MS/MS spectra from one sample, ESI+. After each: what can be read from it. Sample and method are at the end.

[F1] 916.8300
  95.0856: 18 = C7H11+
  97.1013: 10 = C7H13+
  109.1012: 13 = C8H13+
  121.1012: 11 = C9H13+
  135.1168: 12 = C10H15+
  265.2524: 20 = C18H33O+
  279.2680: 8 = C19H35O+
  603.5338: 51 = C39H71O4+
  617.5497: 100 = C40H73O4+
  619.5659: 9 = C40H75O4+
Best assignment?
Lipid: TG 55:3 (C58H106O6, [M+NH4]+). Eluted at 71.3 min.

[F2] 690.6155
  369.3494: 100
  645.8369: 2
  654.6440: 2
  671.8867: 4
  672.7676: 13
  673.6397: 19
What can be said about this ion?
Lipid: CE 20:4 (C47H76O2, [M+NH4]+). Eluted at 71.6 min.

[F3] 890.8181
  95.0855: 22 = C7H11+
  97.1011: 12 = C7H13+
  109.1011: 16 = C8H13+
  121.1011: 10 = C9H13+
  135.1167: 11 = C10H15+
  265.2522: 19 = C18H33O+
  577.5172: 14 = C37H69O4+
  591.5338: 100 = C38H71O4+
  603.5331: 46 = C39H71O4+
  617.5491: 15 = C40H73O4+
Which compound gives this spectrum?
[M+NH4]+ of TG 53:2, C56H104O6 (rule-based lipid annotation). Sum composition; the individual chains are not resolved. Eluted at 71.2 min.

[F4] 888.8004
  95.0856: 20 = C7H11+
  97.1012: 10 = C7H13+
  109.1012: 13 = C8H13+
  121.1012: 12 = C9H13+
  135.1168: 13 = C10H15+
  265.2524: 18 = C18H33O+
  589.5187: 100 = C38H69O4+
  591.5340: 21 = C38H71O4+
  601.5184: 18 = C39H69O4+
  603.5333: 40 = C39H71O4+
Annotation?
Level 3: TG 53:3 | C56H102O6 | [M+NH4]+. Eluted at 70.5 min.

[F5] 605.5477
  95.0857: 100 = C7H11+
  97.1013: 52 = C7H13+
  109.1013: 69 = C8H13+
  111.1169: 25 = C8H15+
  121.1013: 42 = C9H13+
  123.1169: 33 = C9H15+
  135.1169: 40 = C10H15+
  149.1326: 19 = C11H17+
  265.2527: 22 = C18H33O+
  605.5502: 60 = precursor
What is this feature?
Ion formula C39H73O4+; adduct and structure open. Likely class: Glycerolipids. Confidence 0.96. Eluted at 71.6 min.

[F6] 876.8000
  95.0856: 26 = C7H11+
  97.1013: 11 = C7H13+
  109.1012: 17 = C8H13+
  123.1167: 12 = C9H15+
  135.1168: 10 = C10H15+
  265.2523: 18 = C18H33O+
  575.5027: 50 = C37H67O4+
  577.5178: 100 = C37H69O4+
  579.5334: 37 = C37H71O4+
  603.5336: 91 = C39H71O4+
What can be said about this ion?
[M+NH4]+ of TG 52:2, C55H102O6 (rule-based lipid annotation). Eluted at 71.3 min.

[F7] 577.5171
  95.0857: 100 = C7H11+
  97.1013: 44 = C7H13+
  109.1013: 66 = C8H13+
  111.1169: 20 = C8H15+
  121.1013: 38 = C9H13+
  123.1169: 32 = C9H15+
  135.1169: 42 = C10H15+
  149.1325: 18 = C11H17+
  265.2527: 26 = C18H33O+
  577.5179: 100 = precursor
Identity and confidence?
Ion formula C37H69O4+; adduct and structure open. Confidence 1.00. Eluted at 70.1 min.

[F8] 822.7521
  95.0856: 20 = C7H11+
  109.1012: 15 = C8H13+
  523.4713: 19 = C33H63O4+
  524.4750: 34
  549.4869: 47 = C35H65O4+
  550.4907: 100
  551.5024: 12 = C35H67O4+
  552.5064: 29
  577.5180: 16 = C37H69O4+
  578.5219: 43
Annotation?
Lipid: TG 48:1 (C51H96O6, [M+NH4]+). Eluted at 70.0 min.

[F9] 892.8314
  95.0856: 28 = C7H11+
  97.1013: 17 = C7H13+
  109.1013: 23 = C8H13+
  123.1168: 13 = C9H15+
  265.2526: 19 = C18H33O+
  577.5184: 48 = C37H69O4+
  591.5345: 78 = C38H71O4+
  593.5497: 100 = C38H73O4+
  605.5497: 70 = C39H73O4+
  619.5657: 56 = C40H75O4+
What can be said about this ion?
Level 3: TG 53:1 | C56H106O6 | [M+NH4]+. Eluted at 71.9 min.

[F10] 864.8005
  95.0856: 30 = C7H11+
  97.1013: 15 = C7H13+
  109.1013: 22 = C8H13+
  123.1168: 12 = C9H15+
  239.2368: 10 = C16H31O+
  265.2526: 17 = C18H33O+
  563.5035: 12 = C36H67O4+
  565.5185: 89 = C36H69O4+
  577.5182: 90 = C37H69O4+
  591.5345: 100 = C38H71O4+
Identity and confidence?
triacylglycerol; TG 51:1; C54H102O6; [M+NH4]+. Eluted at 71.1 min.

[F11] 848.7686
  95.0856: 17 = C7H11+
  97.1013: 6 = C7H13+
  109.1012: 12 = C8H13+
  123.1167: 9 = C9H15+
  239.2370: 11 = C16H31O+
  263.2368: 8 = C18H31O+
  549.4868: 18 = C35H65O4+
  551.5026: 46 = C35H67O4+
  575.5028: 100 = C37H67O4+
  577.5178: 15 = C37H69O4+
What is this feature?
[M+NH4]+ of TG 50:2, C53H98O6 (rule-based lipid annotation). Sum composition; the individual chains are not resolved. Eluted at 70.4 min.

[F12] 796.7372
  95.0856: 12 = C7H11+
  97.1012: 4 = C7H13+
  109.1012: 10 = C8H13+
  123.1167: 7 = C9H15+
  137.1323: 4
  211.2053: 7 = C14H27O+
  239.2367: 11 = C16H31O+
  495.4400: 5 = C31H59O4+
  523.4711: 100 = C33H63O4+
  551.5021: 49 = C35H67O4+
What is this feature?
[M+NH4]+ of TG 46:0, C49H94O6 (rule-based lipid annotation). Eluted at 70.1 min.

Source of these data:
Sample origin: Mus musculus
Acquired on: LTQ Orbitrap Velos Pro
Sample: material: lung; time: 1 days; method: lipidomics LC-MS/MS positive mode, LTQ Orbitrap Velos Pro
Data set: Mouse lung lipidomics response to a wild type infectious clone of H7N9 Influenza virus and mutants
Tags: omics, lipidomics, H7N9
